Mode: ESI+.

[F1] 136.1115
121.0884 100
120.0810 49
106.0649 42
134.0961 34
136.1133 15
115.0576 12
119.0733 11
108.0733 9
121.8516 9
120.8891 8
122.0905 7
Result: Ion formula C9H14N+; adduct and structure open. Confidence 1.00. Eluted at 467 s.
Assigned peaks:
  m/z 106.0649 C7H8N+
  m/z 120.0810 C8H10N+
  m/z 136.1133 C9H14N+ (precursor)

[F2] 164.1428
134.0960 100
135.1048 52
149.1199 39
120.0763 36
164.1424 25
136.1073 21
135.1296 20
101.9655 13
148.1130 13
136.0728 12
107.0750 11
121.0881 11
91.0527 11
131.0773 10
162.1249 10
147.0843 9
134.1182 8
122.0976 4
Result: Ion C11H18N+, likely [M+H]+ of C11H17N; structure open. Class: Pyridines and derivatives. Confidence 0.96. Eluted at 502 s.
Assigned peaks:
  m/z 91.0527 C7H7+
  m/z 122.0976 C8H12N+
  m/z 134.0960 C9H12N+
  m/z 148.1130 C10H14N+
  m/z 164.1424 C11H18N+ (precursor)

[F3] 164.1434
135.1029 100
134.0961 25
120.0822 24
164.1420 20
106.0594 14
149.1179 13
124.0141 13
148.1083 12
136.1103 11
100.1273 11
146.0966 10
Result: Ion C11H18N+, likely [M+H]+ of C11H17N; structure open. Confidence 0.95. Eluted at 435 s.
Assigned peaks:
  m/z 120.0822 C8H10N+
  m/z 134.0961 C9H12N+
  m/z 136.1103 C9H14N+
  m/z 164.1420 C11H18N+ (precursor)

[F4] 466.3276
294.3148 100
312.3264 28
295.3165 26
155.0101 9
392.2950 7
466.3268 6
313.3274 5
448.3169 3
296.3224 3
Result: Ion C23H49NO6P+, likely [M+H]+ of C23H48NO6P; structure open. Class: Glycerophospholipids. Confidence 0.97. Eluted at 418 s.
Assigned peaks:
  m/z 155.0101 C3H8O5P+
  m/z 294.3148 C20H40N+
  m/z 312.3264 C20H42NO+
  m/z 392.2950 C20H43NO4P+
  m/z 466.3268 C23H49NO6P+ (precursor)
Possible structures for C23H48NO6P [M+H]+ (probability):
  CCCCCCCCC=CCCCCCCCCNCCOP(=O)(O)OCC(O)CO (in silico), p=9%
  something else, p=91%

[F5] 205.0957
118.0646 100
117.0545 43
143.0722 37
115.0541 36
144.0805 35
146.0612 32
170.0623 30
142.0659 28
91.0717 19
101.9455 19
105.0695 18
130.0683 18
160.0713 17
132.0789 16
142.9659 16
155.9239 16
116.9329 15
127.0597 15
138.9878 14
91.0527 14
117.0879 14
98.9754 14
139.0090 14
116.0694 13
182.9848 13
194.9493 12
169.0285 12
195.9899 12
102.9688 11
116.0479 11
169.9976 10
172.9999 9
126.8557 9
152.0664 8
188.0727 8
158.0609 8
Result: Ion formula C11H13N2O2+; adduct and structure open. Class: Indoles and derivatives. Confidence 0.98. Eluted at 80 s.
Assigned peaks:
  m/z 91.0527 C7H7+
  m/z 105.0695 C8H9+
  m/z 115.0541 C9H7+
  m/z 116.0479 C8H6N+
  m/z 116.0694 C5H10NO2+
  m/z 118.0646 C8H8N+
  m/z 132.0789 C9H10N+
  m/z 142.0659 C10H8N+
  m/z 144.0805 C10H10N+
  m/z 146.0612 C9H8NO+
  m/z 158.0609 C10H8NO+
  m/z 188.0727 C11H10NO2+
Possible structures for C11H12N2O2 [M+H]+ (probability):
  Tryptophan, NC(Cc1c[nH]c2ccccc12)C(=O)O, p=35%
  something else, p=65%

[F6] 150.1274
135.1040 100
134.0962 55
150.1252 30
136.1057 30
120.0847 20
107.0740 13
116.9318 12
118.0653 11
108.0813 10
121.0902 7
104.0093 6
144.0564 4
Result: Ion formula C10H16N+; adduct and structure open. Class: Pyridines and derivatives. Confidence 1.00. Eluted at 129 s.
Assigned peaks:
  m/z 108.0813 C7H10N+
  m/z 134.0962 C9H12N+

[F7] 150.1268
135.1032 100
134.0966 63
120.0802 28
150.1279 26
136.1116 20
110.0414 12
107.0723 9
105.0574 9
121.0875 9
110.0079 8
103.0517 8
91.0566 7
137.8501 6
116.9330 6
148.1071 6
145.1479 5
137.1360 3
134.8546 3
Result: Ion formula C10H16N+; adduct and structure open. Class: Pyridines and derivatives. Confidence 1.00. Eluted at 161 s.
Assigned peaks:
  m/z 120.0802 C8H10N+
  m/z 134.0966 C9H12N+
  m/z 136.1116 C9H14N+
  m/z 150.1279 C10H16N+ (precursor)

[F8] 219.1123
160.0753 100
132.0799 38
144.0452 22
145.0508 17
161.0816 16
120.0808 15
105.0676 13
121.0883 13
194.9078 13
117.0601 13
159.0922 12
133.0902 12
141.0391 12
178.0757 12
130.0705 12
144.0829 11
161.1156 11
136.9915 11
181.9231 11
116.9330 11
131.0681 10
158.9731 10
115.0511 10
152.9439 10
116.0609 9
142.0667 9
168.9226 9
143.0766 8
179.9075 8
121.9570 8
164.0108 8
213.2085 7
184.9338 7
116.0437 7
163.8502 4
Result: Ion formula C12H15N2O2+; adduct and structure open. Class: Indoles and derivatives. Confidence 0.99. Eluted at 185 s.
Assigned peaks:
  m/z 105.0676 C3H9N2O2+
  m/z 115.0511 C4H7N2O2+
  m/z 120.0808 C8H10N+
  m/z 132.0799 C9H10N+
  m/z 142.0667 C10H8N+
  m/z 144.0452 C9H6NO+
  m/z 159.0922 C10H11N2+
  m/z 160.0753 C10H10NO+
Possible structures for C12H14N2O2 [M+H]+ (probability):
  N-Acetylserotonin, CC(=O)NCCc1c[nH]c2ccc(O)cc12, p=10%
  1-Methyltryptophan, Cn1cc(CC(N)C(=O)O)c2ccccc21, p=5%
  something else, p=85%

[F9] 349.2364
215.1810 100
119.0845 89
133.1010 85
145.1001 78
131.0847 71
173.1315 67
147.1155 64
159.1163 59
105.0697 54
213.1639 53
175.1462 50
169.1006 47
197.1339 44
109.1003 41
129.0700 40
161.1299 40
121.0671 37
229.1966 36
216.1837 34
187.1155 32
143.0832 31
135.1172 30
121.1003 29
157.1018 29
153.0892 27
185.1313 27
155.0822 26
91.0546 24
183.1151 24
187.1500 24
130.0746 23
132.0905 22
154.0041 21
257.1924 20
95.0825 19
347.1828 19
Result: Ion formula C21H33O4+; adduct and structure open. Confidence 0.99. Eluted at 343 s.
Assigned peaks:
  m/z 91.0546 C7H7+
  m/z 105.0697 C8H9+
  m/z 109.1003 C8H13+
  m/z 119.0845 C9H11+
  m/z 121.1003 C9H13+
  m/z 129.0700 C10H9+
  m/z 131.0847 C10H11+
  m/z 133.1010 C10H13+
  m/z 135.1172 C10H15+
  m/z 145.1001 C11H13+
  m/z 147.1155 C11H15+
  m/z 153.0892 C9H13O2+
  m/z 157.1018 C12H13+
  m/z 159.1163 C12H15+
  m/z 169.1006 C13H13+
  m/z 173.1315 C13H17+
  m/z 175.1462 C13H19+
  m/z 183.1151 C14H15+
  m/z 185.1313 C14H17+
  m/z 187.1500 C14H19+
  m/z 213.1639 C16H21+
  m/z 215.1810 C16H23+
  m/z 229.1966 C17H25+
  m/z 257.1924 C18H25O+

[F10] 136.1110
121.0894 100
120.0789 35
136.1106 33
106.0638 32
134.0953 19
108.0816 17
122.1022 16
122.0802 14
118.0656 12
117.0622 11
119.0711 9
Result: Ion formula C9H14N+; adduct and structure open. Confidence 0.92. Eluted at 401 s.
Assigned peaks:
  m/z 106.0638 C7H8N+
  m/z 108.0816 C7H10N+
  m/z 120.0789 C8H10N+
  m/z 136.1106 C9H14N+ (precursor)

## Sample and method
Sample origin: Acropora yongei
MS platform: maXis
Method: C18 UPLC, positive ESI, maXis Q-TOF
Extract: 70% methanol
Material: coral tissue extract
Dataset: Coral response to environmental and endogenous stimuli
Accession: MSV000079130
